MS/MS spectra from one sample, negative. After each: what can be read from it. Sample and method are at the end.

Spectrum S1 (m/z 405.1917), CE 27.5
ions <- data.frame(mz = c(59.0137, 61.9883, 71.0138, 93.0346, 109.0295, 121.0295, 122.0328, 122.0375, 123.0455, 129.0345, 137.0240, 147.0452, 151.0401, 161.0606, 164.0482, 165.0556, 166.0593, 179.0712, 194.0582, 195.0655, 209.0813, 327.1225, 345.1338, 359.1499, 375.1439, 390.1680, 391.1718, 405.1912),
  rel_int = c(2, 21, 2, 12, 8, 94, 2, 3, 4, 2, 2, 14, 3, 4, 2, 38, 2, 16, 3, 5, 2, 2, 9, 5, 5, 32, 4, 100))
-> Composition C22H29O7-; not identified further. Estimated probability 1.00.
Peak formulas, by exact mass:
  93.0346 C6H5O-
  109.0295 C6H5O2-
  121.0295 C7H5O2-
  147.0452 C9H7O2-
  161.0606 C10H9O2-
  165.0556 C9H9O3-
  179.0712 C10H11O3-
  359.1499 C20H23O6- loss of C2H6O
  390.1680 C21H26O7-•
  405.1912 C22H29O7- precursor

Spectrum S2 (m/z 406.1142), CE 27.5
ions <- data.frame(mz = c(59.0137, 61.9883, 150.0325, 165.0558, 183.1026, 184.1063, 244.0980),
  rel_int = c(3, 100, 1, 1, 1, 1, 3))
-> Formula only (level 4): ion C19H20NO9-; adduct uncertain.

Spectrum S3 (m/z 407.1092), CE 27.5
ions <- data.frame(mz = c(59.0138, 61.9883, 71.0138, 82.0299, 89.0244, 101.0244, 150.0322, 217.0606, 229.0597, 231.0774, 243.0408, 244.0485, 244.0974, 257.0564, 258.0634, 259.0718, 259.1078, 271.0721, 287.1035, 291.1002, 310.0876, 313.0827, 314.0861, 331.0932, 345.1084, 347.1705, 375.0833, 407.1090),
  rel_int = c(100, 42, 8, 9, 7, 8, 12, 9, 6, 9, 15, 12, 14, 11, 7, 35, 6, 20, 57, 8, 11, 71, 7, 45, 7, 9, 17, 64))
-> Composition C18H19N2O9-; not identified further. Estimated probability 0.93.
Peak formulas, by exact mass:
  59.0138 C2H3O2-
  71.0138 C3H3O2-
  82.0299 C4H4NO-
  89.0244 C3H5O3-
  101.0244 C4H5O3-
  150.0322 C8H6O3-•
  231.0774 C12H11N2O3-
  243.0408 C12H7N2O4-
  257.0564 C13H9N2O4-
  258.0634 C10H12NO7-
  271.0721 C14H11N2O4-
  287.1035 C15H15N2O4-
  291.1002 C14H15N2O5-
  313.0827 C16H13N2O5- loss of C2H6O4
  331.0932 C16H15N2O6- loss of C2H4O3
  375.0833 C17H15N2O8- loss of CH4O
  407.1090 C18H19N2O9- precursor

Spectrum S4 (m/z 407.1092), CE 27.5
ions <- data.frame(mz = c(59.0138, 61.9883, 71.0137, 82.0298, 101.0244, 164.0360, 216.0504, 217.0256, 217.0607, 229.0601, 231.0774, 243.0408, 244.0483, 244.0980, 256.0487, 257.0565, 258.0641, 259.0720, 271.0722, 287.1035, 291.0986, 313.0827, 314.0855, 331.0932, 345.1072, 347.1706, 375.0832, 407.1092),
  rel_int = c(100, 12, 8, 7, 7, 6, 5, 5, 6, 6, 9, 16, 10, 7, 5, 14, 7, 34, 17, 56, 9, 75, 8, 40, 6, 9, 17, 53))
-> Composition C18H19N2O9-; not identified further. Estimated probability 0.93.
Peak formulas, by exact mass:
  59.0138 C2H3O2-
  71.0137 C3H3O2-
  82.0298 C4H4NO-
  101.0244 C4H5O3-
  164.0360 C8H6NO3-
  231.0774 C12H11N2O3-
  243.0408 C12H7N2O4-
  244.0980 C14H14NO3-
  257.0565 C13H9N2O4-
  271.0722 C14H11N2O4-
  287.1035 C15H15N2O4-
  291.0986 C14H15N2O5-
  313.0827 C16H13N2O5- loss of C2H6O4
  375.0832 C17H15N2O8- loss of CH4O
  407.1092 C18H19N2O9- precursor

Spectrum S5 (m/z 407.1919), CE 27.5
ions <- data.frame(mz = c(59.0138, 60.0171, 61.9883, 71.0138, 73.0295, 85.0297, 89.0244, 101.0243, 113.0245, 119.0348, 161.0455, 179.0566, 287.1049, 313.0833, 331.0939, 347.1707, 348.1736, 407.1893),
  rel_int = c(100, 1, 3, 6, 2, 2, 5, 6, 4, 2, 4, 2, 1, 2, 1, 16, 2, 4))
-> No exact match. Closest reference: 2-(hydroxymethyl)-6-[[(1R,4S)-2,2,4-trimethyl-3-oxabicyclo[2.2.2]octan-5-yl]oxy]oxane-3,4,5-triol, CC1(C)OC2(C)CCC1CC2OC1OC(CO)C(O)C(O)C1O ([M+CH3COO]- 391.1974), shifted by +15.9949 (+O). Ion C18H31O10-, neutral C16H28O8. Reads as an extra oxygen (hydroxylated or oxidized form). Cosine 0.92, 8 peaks.
Peak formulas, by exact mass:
  59.0138 C2H3O2-
  71.0138 C3H3O2-
  73.0295 C3H5O2-
  85.0297 C4H5O2-
  89.0244 C3H5O3-
  101.0243 C4H5O3-
  113.0245 C5H5O3-
  161.0455 C6H9O5-
  407.1893 C18H31O10- precursor

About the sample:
Source given for the study: Forsythia viridissima
MS platform: Q Exactive
Data set: Reference metabolome of Forsythia viridissima, several tissues, redundant spectra removed
